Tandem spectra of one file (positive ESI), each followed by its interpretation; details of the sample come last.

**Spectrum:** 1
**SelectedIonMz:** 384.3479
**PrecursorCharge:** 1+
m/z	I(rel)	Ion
97.102	10000	C7H13+
83.086	8472	C6H11+
338.342	7866	C22H44NO+ (loss of CH2O2)
303.305	6279	C22H39+ (loss of CH7NO3)
95.086	5928	C7H11+
111.117	5786	C8H15+
135.117	5610	C10H15+
321.315	5122	C22H41O+ (loss of CH5NO2)
81.071	4399	C6H9+
121.102	4309	C9H13+
149.133	4255	C11H17+
109.102	3984	C8H13+
114.092	3884	C6H12NO+
71.086	3640	C5H11+
ID: Likely formula C23H45NO3 ([M+H]+, ion C23H46NO3+). (p = 0.94). Retention 9.5 min.
Structure candidates for C23H45NO3 [M+H]+, most likely first: 23-amino-23-oxotricosanoic acid, NC(=O)CCCCCCCCCCCCCCCCCCCCCC(=O)O (14%); none of these (86%)

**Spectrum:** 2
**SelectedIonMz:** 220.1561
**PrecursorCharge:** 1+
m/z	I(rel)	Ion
220.156	10000	C11H18N5+ precursor
112.087	6089	C5H10N3+
177.114	5615
136.087	5322	C7H10N3+ (loss of C4H8N2)
178.109	4785	C8H12N5+ (loss of C3H6)
162.103	4316	C9H12N3+ (loss of C2H6N2)
110.072	3979	C5H8N3+
138.103	3821	C7H12N3+ (loss of C4H6N2)
137.082	3752	C6H9N4+ (loss of C5H9N)
203.129	3645	C11H15N4+ (loss of NH3)
111.092	3250	C6H11N2+
109.076	3218	C6H9N2+
161.082	2927	C8H9N4+ (loss of C3H9N)
97.077	2739	C5H9N2+
ID: Ion formula probably C11H18N5+. (p = 0.52). Retention 9.1 min.

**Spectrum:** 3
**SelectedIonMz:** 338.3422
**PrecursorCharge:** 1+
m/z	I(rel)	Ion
97.102	10000	C7H13+
83.086	8882	C6H11+
111.117	5723	C8H15+
95.086	5693	C7H11+
135.117	5469	C10H15+
69.071	4656	C5H9+
109.102	4536	C8H13+
121.101	4321	C9H13+
81.071	4067	C6H9+
57.071	3899	C4H9+
71.086	3862	C5H11+
149.133	3740	C11H17+
114.092	3682	C6H12NO+
100.076	3079	C5H10NO+
ID: The ion is C22H44NO+. Class: Fatty Acyls. (p = 0.98). Retention 9.4 min.

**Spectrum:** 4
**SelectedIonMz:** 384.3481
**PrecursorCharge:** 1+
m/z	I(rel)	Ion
97.102	10000	C7H13+
83.086	9487	C6H11+
111.117	7461	C8H15+
338.342	6929	C22H44NO+ (loss of CH2O2)
109.102	5869	C8H13+
303.305	5801	C22H39+ (loss of CH7NO3)
95.086	5581	C7H11+
135.117	5229	C10H15+
69.071	4475	C5H9+
81.071	4365	C6H9+
321.315	4351	C22H41O+ (loss of CH5NO2)
121.102	4263	C9H13+
114.092	3884	C6H12NO+
163.148	3525	C12H19+
ID: Likely formula C23H45NO3 ([M+H]+, ion C23H46NO3+). (p = 0.91). Retention 9.3 min.
Structure candidates for C23H45NO3 [M+H]+, most likely first: 23-amino-23-oxotricosanoic acid, NC(=O)CCCCCCCCCCCCCCCCCCCCCC(=O)O (9%); 2-amino-8-oxotricosanoic acid, CCCCCCCCCCCCCCCC(=O)CCCCCC(N)C(=O)O (5%); none of these (86%)

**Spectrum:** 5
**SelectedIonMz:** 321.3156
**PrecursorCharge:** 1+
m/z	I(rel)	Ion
97.102	10000	C7H13+
83.086	9839	C6H11+
95.086	8364	C7H11+
149.019	7725
299.062	7534
81.071	6943	C6H9+
321.316	6787	C22H41O+ precursor
109.102	6582	C8H13+
69.071	6577	C5H9+
111.117	5918	C8H15+
184.889	5293
123.117	4329	C9H15+
121.101	4189	C9H13+
135.117	4055	C10H15+
ID: The ion is C22H41O+. (p = 0.99). Retention 9.2 min.

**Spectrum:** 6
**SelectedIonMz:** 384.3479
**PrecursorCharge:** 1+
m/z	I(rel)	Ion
97.102	10000	C7H13+
83.086	7998	C6H11+
338.341	7417
303.304	5493
111.117	5459	C8H15+
95.086	5386	C7H11+
135.117	5308	C10H15+
109.101	5293	C8H13+
69.071	5239	C5H9+
81.070	4771	C6H9+
321.315	4285	C22H41O+ (loss of CH5NO2)
100.076	4250	C5H10NO+
149.133	4136	C11H17+
121.102	3728	C9H13+
ID: Likely formula C23H45NO3 ([M+H]+, ion C23H46NO3+). (p = 0.94). Retention 9.1 min.
Structure candidates for C23H45NO3 [M+H]+, most likely first: 23-amino-23-oxotricosanoic acid, NC(=O)CCCCCCCCCCCCCCCCCCCCCC(=O)O (14%); none of these (86%)

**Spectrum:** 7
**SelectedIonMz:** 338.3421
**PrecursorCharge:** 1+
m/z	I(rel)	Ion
97.102	10000	C7H13+
83.086	9116	C6H11+
95.086	6177	C7H11+
111.117	5791	C8H15+
135.117	5645	C10H15+
69.071	5518	C5H9+
81.071	4592	C6H9+
121.102	4541	C9H13+
57.071	4150	C4H9+
109.102	4143	C8H13+
71.086	3972	C5H11+
114.092	3760	C6H12NO+
149.133	3513	C11H17+
303.305	3162	C22H39+ (loss of H2O + NH3)
ID: C22H43NO, seen as [M+H]+: FA 22:1 amide. Retention 9.2 min.

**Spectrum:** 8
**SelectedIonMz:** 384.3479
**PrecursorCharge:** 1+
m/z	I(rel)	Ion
97.102	10000	C7H13+
83.086	8589	C6H11+
338.342	7056	C22H44NO+ (loss of CH2O2)
95.086	6792	C7H11+
111.117	6636	C8H15+
303.305	5742	C22H39+ (loss of CH7NO3)
135.117	5488	C10H15+
109.102	5352	C8H13+
69.071	5005	C5H9+
81.071	4912	C6H9+
114.092	4456	C6H12NO+
149.133	4453	C11H17+
121.102	4382	C9H13+
90.977	4377
ID: Likely formula C23H45NO3 ([M+H]+, ion C23H46NO3+). (p = 0.96). Retention 9.7 min.

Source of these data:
Sample origin: Mus musculus
MS platform: Q Exactive Plus
Treatment: imidacloprid
Material: cells
Strain: Neuro-2a
Title: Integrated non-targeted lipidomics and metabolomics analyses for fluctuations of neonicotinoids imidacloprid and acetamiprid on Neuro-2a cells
